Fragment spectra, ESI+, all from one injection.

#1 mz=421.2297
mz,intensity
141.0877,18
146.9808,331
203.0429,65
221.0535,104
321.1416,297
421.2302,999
Fragment formulas: 321.1416 C12H27NaO6P+, 221.0535 C6H15NaO5P+, 203.0429 C6H13NaO4P+, 146.9808 C2H5NaO4P+. C18H39NaO7P+; most likely C18H39O7P as [M+Na]+. No structure assigned. Retention time: 12.3 min.
Candidates for C18H39O7P [M+Na]+, with the chance of each: Tri(butoxyethyl)phosphate, CCCCOCCOP(=O)(OCCOCCCC)OCCOCCCC (17%); something else (83%)

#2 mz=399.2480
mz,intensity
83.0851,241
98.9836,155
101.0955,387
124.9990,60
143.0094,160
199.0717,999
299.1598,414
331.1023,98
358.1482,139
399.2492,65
Main product ions: 299.1598 C12H28O6P+, 199.0717 C6H16O5P+, 101.0955 C6H13O+. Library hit: Tri(butoxyethyl)phosphate; C18H39O7P; [M+H]+; CCCCOCCOP(=O)(OCCOCCCC)OCCOCCCC. (Organic acids and derivatives / Organic phosphoric acids and derivatives). Retention time: 12.4 min.

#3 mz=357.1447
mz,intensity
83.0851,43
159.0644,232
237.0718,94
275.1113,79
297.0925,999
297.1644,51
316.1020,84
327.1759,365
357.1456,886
No confident match or formula. Retention time: 12.4 min.

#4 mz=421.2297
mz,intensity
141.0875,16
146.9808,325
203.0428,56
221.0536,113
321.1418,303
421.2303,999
Fragments: 321.1418 C12H27NaO6P+, 221.0536 C6H15NaO5P+, 203.0428 C6H13NaO4P+, 146.9808 C2H5NaO4P+. C18H39NaO7P+; most likely C18H39O7P as [M+Na]+. No structure assigned. Retention time: 12.4 min.
Candidates for C18H39O7P [M+Na]+, with the chance of each: Tri(butoxyethyl)phosphate, CCCCOCCOP(=O)(OCCOCCCC)OCCOCCCC (17%); something else (83%)

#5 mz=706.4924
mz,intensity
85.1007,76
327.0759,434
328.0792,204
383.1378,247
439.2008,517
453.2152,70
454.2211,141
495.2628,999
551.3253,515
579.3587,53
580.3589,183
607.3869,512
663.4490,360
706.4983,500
Unknown. Retention time: 12.5 min.

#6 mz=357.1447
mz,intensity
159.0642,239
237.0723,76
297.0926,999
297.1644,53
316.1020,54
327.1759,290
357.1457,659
Not annotated. Retention time: 12.5 min.

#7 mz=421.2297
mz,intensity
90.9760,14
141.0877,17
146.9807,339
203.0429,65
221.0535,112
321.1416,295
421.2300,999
Fragment formulas: 321.1416 C12H27NaO6P+, 146.9807 C2H5NaO4P+. C18H39NaO7P+; most likely C18H39O7P as [M+Na]+. No structure assigned. Class: Organic phosphoric acids and derivatives. Retention time: 12.5 min.
Candidates for C18H39O7P [M+Na]+, with the chance of each: Tri(butoxyethyl)phosphate, CCCCOCCOP(=O)(OCCOCCCC)OCCOCCCC (17%); something else (83%)

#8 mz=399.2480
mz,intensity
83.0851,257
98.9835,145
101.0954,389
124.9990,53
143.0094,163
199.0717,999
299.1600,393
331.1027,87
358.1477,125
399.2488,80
Peaks explained: 299.1600 C12H28O6P+, 199.0717 C6H16O5P+. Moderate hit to Tri(butoxyethyl)phosphate, CCCCOCCOP(=O)(OCCOCCCC)OCCOCCCC; C18H39O7P as [M+H]+. The formula is firmer than the structure. Belongs to Organic phosphoric acids and derivatives. Retention time: 12.6 min.

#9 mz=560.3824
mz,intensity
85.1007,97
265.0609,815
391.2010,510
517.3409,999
No annotation. Retention time: 12.6 min.

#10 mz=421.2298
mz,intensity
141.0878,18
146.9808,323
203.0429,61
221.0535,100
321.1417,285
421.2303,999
C18H39NaO7P+; most likely C18H39O7P as [M+Na]+. No structure assigned. Class: Organic phosphoric acids and derivatives. Retention time: 12.6 min.
Candidates for C18H39O7P [M+Na]+, with the chance of each: Tri(butoxyethyl)phosphate, CCCCOCCOP(=O)(OCCOCCCC)OCCOCCCC (17%); something else (83%)

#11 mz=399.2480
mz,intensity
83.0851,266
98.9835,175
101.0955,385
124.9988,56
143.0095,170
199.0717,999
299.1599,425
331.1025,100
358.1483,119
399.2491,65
Main product ions: 299.1599 C12H28O6P+, 199.0717 C6H16O5P+, 143.0095 C2H8O5P+, 101.0955 C6H13O+, 98.9835 H4O4P+, 83.0851 C6H11+. [M+H]+ of Tri(butoxyethyl)phosphate (C18H39O7P); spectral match. O(CCOCCCC)P(=O)(OCCOCCCC)OCCOCCCC. Retention time: 12.7 min.

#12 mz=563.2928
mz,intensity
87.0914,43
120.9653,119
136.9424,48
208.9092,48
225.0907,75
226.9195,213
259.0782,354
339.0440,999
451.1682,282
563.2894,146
Not annotated. Retention time: 12.7 min.

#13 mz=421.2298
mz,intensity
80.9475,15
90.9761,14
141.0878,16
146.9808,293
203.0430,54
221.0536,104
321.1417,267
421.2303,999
Main product ions: 321.1417 C12H27NaO6P+, 221.0536 C6H15NaO5P+, 203.0430 C6H13NaO4P+, 146.9808 C2H5NaO4P+. C18H39NaO7P+; most likely C18H39O7P as [M+Na]+. No structure assigned. Class: Organic phosphoric acids and derivatives. Retention time: 12.7 min.
Candidates for C18H39O7P [M+Na]+, with the chance of each: Tri(butoxyethyl)phosphate, CCCCOCCOP(=O)(OCCOCCCC)OCCOCCCC (17%); something else (83%)

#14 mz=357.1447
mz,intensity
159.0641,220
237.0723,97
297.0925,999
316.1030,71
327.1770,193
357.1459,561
Unassigned. Retention time: 12.8 min.

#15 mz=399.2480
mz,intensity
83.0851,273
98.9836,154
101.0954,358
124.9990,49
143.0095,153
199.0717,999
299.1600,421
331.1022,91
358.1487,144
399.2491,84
Peaks explained: 299.1600 C12H28O6P+, 199.0717 C6H16O5P+, 101.0954 C6H13O+, 83.0851 C6H11+. Neutral formula C18H39O7P ([M+H]+); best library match Tri(butoxyethyl)phosphate, SMILES CCCCOCCOP(=O)(OCCOCCCC)OCCOCCCC. Retention time: 12.8 min.

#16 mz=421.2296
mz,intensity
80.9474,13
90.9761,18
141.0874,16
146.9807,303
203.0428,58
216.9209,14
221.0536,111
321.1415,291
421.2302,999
Main product ions: 321.1415 C12H27NaO6P+, 146.9807 C2H5NaO4P+. C18H39NaO7P+; most likely C18H39O7P as [M+Na]+. No structure assigned. Class: Organic phosphoric acids and derivatives. Retention time: 12.8 min.
Candidates for C18H39O7P [M+Na]+, with the chance of each: Tri(butoxyethyl)phosphate, CCCCOCCOP(=O)(OCCOCCCC)OCCOCCCC (17%); something else (83%)

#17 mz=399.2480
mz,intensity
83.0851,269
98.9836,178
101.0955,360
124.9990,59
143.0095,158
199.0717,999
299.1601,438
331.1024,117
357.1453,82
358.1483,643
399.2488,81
Main product ions: 299.1601 C12H28O6P+, 199.0717 C6H16O5P+, 101.0955 C6H13O+. [M+H]+ of C18H39O7P: Tri(butoxyethyl)phosphate, CCCCOCCOP(=O)(OCCOCCCC)OCCOCCCC, or an isomer much like it. Class: Organic phosphoric acids and derivatives. Retention time: 12.9 min.
Candidates for C18H39O7P [M+H]+, with the chance of each: Tri(butoxyethyl)phosphate, CCCCOCCOP(=O)(OCCOCCCC)OCCOCCCC (46%); something else (54%)

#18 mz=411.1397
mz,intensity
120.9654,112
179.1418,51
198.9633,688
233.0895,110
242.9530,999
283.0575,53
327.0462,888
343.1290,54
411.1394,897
No annotation. Retention time: 12.9 min.

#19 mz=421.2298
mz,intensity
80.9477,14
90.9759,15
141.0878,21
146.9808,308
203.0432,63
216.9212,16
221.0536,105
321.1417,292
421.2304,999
Fragment formulas: 321.1417 C12H27NaO6P+, 221.0536 C6H15NaO5P+, 203.0432 C6H13NaO4P+, 146.9808 C2H5NaO4P+, 141.0878 C6H14NaO2+. C18H39NaO7P+; most likely C18H39O7P as [M+Na]+. No structure assigned. Class: Organic phosphoric acids and derivatives. Retention time: 12.9 min.
Candidates for C18H39O7P [M+Na]+, with the chance of each: Tri(butoxyethyl)phosphate, CCCCOCCOP(=O)(OCCOCCCC)OCCOCCCC (17%); something else (83%)

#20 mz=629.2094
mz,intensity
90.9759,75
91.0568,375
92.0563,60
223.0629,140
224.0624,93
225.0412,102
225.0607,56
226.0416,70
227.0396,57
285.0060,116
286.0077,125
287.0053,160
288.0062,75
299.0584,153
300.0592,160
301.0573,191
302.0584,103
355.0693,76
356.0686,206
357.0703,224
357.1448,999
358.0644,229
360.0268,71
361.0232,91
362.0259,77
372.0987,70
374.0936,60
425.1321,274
Unknown. Retention time: 12.9 min.

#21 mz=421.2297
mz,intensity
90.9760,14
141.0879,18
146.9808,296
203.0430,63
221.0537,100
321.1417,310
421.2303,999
Assigned ions: 321.1417 C12H27NaO6P+, 221.0537 C6H15NaO5P+, 203.0430 C6H13NaO4P+, 146.9808 C2H5NaO4P+, 141.0879 C6H14NaO2+. C18H39NaO7P+; most likely C18H39O7P as [M+Na]+. No structure assigned. Class: Organic phosphoric acids and derivatives. Retention time: 13.0 min.
Candidates for C18H39O7P [M+Na]+, with the chance of each: Tri(butoxyethyl)phosphate, CCCCOCCOP(=O)(OCCOCCCC)OCCOCCCC (17%); something else (83%)

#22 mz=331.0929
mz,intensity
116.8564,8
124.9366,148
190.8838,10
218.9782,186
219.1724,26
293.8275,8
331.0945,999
Not annotated. Retention time: 13.1 min.

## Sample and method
Source given for the study: environmental samples
Acquired on: Q Exactive
Preparation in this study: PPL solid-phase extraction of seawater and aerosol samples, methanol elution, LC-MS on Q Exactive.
Sample metadata: time: bloom 2B; extract: PPL solid-phase extraction, methanol elution
Data set: IIN - MART2018 Sea Spray Aerosol
